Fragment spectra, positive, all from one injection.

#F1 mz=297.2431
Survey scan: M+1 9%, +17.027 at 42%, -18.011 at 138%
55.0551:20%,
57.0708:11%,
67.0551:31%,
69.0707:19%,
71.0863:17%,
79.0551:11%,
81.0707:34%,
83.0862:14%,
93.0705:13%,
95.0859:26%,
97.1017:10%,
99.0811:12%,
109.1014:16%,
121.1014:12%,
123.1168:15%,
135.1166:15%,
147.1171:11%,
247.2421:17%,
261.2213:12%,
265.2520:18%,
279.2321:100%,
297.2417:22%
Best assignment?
The ion is C18H33O3+. Eluted at 2.8 min.

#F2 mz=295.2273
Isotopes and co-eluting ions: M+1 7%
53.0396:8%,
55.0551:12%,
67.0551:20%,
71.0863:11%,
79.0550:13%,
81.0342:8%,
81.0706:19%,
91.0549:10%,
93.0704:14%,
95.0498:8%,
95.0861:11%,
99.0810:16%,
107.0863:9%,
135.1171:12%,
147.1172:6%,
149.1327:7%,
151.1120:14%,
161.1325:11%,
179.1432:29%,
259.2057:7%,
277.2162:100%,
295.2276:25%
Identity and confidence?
Likely formula C18H30O3 ([M+H]+, ion C18H31O3+). Eluted at 2.9 min.

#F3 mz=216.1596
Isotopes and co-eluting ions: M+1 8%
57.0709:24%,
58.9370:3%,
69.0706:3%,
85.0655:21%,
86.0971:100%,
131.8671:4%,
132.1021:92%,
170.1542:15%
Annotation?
Fragment formulas: 132.1021 C6H14NO2+, 86.0971 C5H12N+. Likely formula C11H21NO3 ([M+H]+, ion C11H22NO3+). Eluted at 3.2 min.
Ranked candidates for C11H21NO3 [M+H]+: 4-methyl-2-(3-methylbutanoylamino)pentanoic acid, CC(C)CC(=O)NC(CC(C)C)C(=O)O (in silico) (5%) | 4-methyl-2-(2-methylbutanoylamino)pentanoic acid, CCC(C)C(=O)NC(CC(C)C)C(=O)O (5%) | other (90%)

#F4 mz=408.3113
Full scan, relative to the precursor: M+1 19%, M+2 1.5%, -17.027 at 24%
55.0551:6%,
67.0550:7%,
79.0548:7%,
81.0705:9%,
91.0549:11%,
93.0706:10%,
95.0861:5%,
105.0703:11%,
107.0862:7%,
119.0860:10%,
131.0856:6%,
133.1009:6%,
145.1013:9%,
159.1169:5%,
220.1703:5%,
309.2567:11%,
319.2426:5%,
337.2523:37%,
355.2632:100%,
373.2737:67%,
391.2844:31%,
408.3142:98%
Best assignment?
Peaks explained: 373.2737 C24H37O3+, 355.2632 C24H35O2+. Likely formula C24H38O4 ([M+NH4]+, ion C24H42NO4+). Eluted at 3.2 min.
Ranked candidates for C24H38O4 [M+NH4]+: 7alpha-hydroxy-3-oxo-5beta-cholan-24-oate, CC(CCC(=O)O)C1CCC2C3C(O)CC4CC(=O)CCC4(C)C3CCC12C (24%) | 12alpha-hydroxy-3-oxo-5beta-cholan-24-oate, CC(CCC(=O)O)C1CCC2C3CCC4CC(=O)CCC4(C)C3CC(O)C12C (22%) | CC(CCC(=O)O)C1CCC2C3CC(=O)C4CC(O)CCC4(C)C3CCC12C (11%) | 1alpha-Hydroxy-3-oxo-5beta-cholan-24-oic Acid, CC(CCC(=O)O)C1CCC2C3CCC4CC(=O)CC(O)C4(C)C3CCC12C (4%) | 7-Ketoisodeoxycholic acid, CC(CCC(=O)O)C1CCC2C3C(=O)CC4CCCCC4(C)C3CC(O)C12C (4%) | other (35%)

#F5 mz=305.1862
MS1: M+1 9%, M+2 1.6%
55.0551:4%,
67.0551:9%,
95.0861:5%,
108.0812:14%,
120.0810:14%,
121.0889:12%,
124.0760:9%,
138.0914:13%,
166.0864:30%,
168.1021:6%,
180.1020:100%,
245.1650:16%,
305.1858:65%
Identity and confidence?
The ion is C17H25N2O3+. Eluted at 3.2 min.

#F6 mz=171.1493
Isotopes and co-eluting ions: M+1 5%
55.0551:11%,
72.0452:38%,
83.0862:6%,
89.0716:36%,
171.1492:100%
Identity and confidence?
Likely formula C9H18N2O ([M+H]+, ion C9H19N2O+). Eluted at 3.2 min.
Ranked candidates for C9H18N2O [M+H]+: 3-Cyclohexyl-1,1-dimethylurea, CN(C)C(=O)NC1CCCCC1 (28%) | other (72%)

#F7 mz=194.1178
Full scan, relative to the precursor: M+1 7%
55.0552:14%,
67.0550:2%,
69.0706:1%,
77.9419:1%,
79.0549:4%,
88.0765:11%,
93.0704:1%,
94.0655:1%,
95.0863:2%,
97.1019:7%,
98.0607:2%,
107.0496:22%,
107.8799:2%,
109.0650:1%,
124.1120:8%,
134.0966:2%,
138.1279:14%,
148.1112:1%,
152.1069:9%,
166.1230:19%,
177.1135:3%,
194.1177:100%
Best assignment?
The ion is C11H16NO2+. Eluted at 3.2 min.

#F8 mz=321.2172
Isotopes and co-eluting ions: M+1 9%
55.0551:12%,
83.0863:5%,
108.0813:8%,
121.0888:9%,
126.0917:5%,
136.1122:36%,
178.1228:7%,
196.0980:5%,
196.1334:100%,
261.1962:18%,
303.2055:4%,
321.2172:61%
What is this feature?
Fragment formulas: 261.1962 C16H25N2O+, 196.1334 C11H18NO2+, 178.1228 C11H16NO+, 136.1122 C9H14N+, 108.0813 C7H10N+, 55.0551 C4H7+. Ion formula probably C18H29N2O3+. Eluted at 3.2 min.

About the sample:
Sample origin: Homo sapiens
Instrument: Thermo Q Exactive HF hybrid Orbitrap
Preparation in this study: Stool polar metabolite extraction at 10 mg/mL; HILIC (SeQuant ZIC-pHILIC) LC-MS/MS on Thermo Q Exactive HF with data-dependent acquisition.
Clinical group: peanut allergic
Material: feces
Run details: chromatography: HILIC; SeQuant ZIC-pHILIC (150 x 2.1 mm,5um); allergic infant: Allergic 8 yrs
Data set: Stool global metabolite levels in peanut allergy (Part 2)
